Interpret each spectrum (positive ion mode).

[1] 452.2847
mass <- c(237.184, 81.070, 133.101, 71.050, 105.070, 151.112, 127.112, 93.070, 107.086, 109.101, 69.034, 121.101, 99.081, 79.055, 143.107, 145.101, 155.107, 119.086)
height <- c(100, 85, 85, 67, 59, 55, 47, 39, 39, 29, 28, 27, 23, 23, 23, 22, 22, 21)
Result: C21H42NO9+; most likely C21H38O9 as [M+NH4]+. No structure assigned. Likely class: Prenol lipids. (p = 0.99). Energy setting: 27.5.
Peak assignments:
  237.184 C15H25O2+
  155.107 C9H15O2+
  151.112 C10H15O+
  145.101 C11H13+
  143.107 C8H15O2+
  133.101 C10H13+
  127.112 C8H15O+
  121.101 C9H13+
  119.086 C9H11+
  109.101 C8H13+
  107.086 C8H11+
  105.070 C8H9+
  99.081 C6H11O+
  93.070 C7H9+
  81.070 C6H9+
  79.055 C6H7+
  71.050 C4H7O+
  69.034 C4H5O+

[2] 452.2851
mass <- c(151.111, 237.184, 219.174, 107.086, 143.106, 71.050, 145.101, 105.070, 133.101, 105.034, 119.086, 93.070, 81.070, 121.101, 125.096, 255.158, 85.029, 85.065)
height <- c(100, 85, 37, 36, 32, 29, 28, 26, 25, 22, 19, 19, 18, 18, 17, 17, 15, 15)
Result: C21H42NO9+; most likely C21H38O9 as [M+NH4]+. No structure assigned. (p = 0.94). Energy setting: 27.5.
Peak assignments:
  237.184 C15H25O2+
  151.111 C10H15O+
  145.101 C11H13+
  143.106 C8H15O2+
  133.101 C10H13+
  125.096 C8H13O+
  121.101 C9H13+
  119.086 C9H11+
  107.086 C8H11+
  105.070 C8H9+
  105.034 C7H5O+
  93.070 C7H9+
  85.065 C5H9O+
  85.029 C4H5O2+
  81.070 C6H9+
  71.050 C4H7O+

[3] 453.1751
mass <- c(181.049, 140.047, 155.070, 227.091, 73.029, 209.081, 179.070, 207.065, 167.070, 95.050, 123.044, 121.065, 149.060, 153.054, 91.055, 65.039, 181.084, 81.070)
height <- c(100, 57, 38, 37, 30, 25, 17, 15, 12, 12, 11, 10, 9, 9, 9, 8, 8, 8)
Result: The ion is C22H29O10+. Likely class: Organooxygen compounds. (p = 1.00). Energy setting: 27.5.
Structure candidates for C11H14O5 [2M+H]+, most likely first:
  COc1cc(C(=O)CCO)cc(OC)c1O 0.30
  something else 0.70
Peak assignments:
  227.091 C11H15O5+
  209.081 C11H13O4+
  207.065 C11H11O4+
  181.049 C9H9O4+
  179.070 C10H11O3+
  167.070 C9H11O3+
  155.070 C8H11O3+
  153.054 C8H9O3+
  149.060 C9H9O2+
  140.047 C7H8O3+•
  123.044 C7H7O2+
  121.065 C8H9O+
  95.050 C6H7O+
  91.055 C7H7+
  81.070 C6H9+
  73.029 C3H5O2+
  65.039 C5H5+

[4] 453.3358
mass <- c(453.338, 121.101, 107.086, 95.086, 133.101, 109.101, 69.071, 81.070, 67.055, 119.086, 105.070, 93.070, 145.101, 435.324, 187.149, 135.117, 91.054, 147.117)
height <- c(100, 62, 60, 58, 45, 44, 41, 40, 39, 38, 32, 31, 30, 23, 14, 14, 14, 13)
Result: The ion is C30H45O3+. (p = 1.00). Energy setting: 27.5.
Peak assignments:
  453.338 C30H45O3+ precursor
  187.149 C14H19+
  147.117 C11H15+
  145.101 C11H13+
  135.117 C10H15+
  133.101 C10H13+
  121.101 C9H13+
  119.086 C9H11+
  109.101 C8H13+
  107.086 C8H11+
  105.070 C8H9+
  95.086 C7H11+
  93.070 C7H9+
  91.054 C7H7+
  81.070 C6H9+
  69.071 C5H9+
  67.055 C5H7+

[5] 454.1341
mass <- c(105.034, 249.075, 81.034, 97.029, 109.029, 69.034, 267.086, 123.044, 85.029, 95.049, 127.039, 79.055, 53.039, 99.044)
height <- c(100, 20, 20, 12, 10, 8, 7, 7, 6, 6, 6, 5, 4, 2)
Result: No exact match. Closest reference: [(2S,3R,4S,5S,6R)-3,4,5-trihydroxy-6-[[(E)-3-phenylprop-2-enoyl]oxymethyl]oxan-2-yl] 3,4,5-trihydroxybenzoate, O=C(C=Cc1ccccc1)OCC1OC(OC(=O)c2cc(O)c(O)c(O)c2)C(O)C(O)C1O ([M+NH4]+ 480.1500), shifted by -26.0157 (-C2H2). That gives C20H20O11 ([M+NH4]+). The scaffold is a hypothesis. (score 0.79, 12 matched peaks). Energy setting: 27.5.
Peak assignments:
  267.086 C13H15O6+ (loss of C7H9NO5)
  249.075 C13H13O5+
  127.039 C6H7O3+
  123.044 C7H7O2+
  109.029 C6H5O2+
  105.034 C7H5O+
  97.029 C5H5O2+
  95.049 C6H7O+
  85.029 C4H5O2+
  81.034 C5H5O+
  69.034 C4H5O+
  53.039 C4H5+

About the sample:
Source given for the study: Prunus persica
Instrument: Q Exactive
Title: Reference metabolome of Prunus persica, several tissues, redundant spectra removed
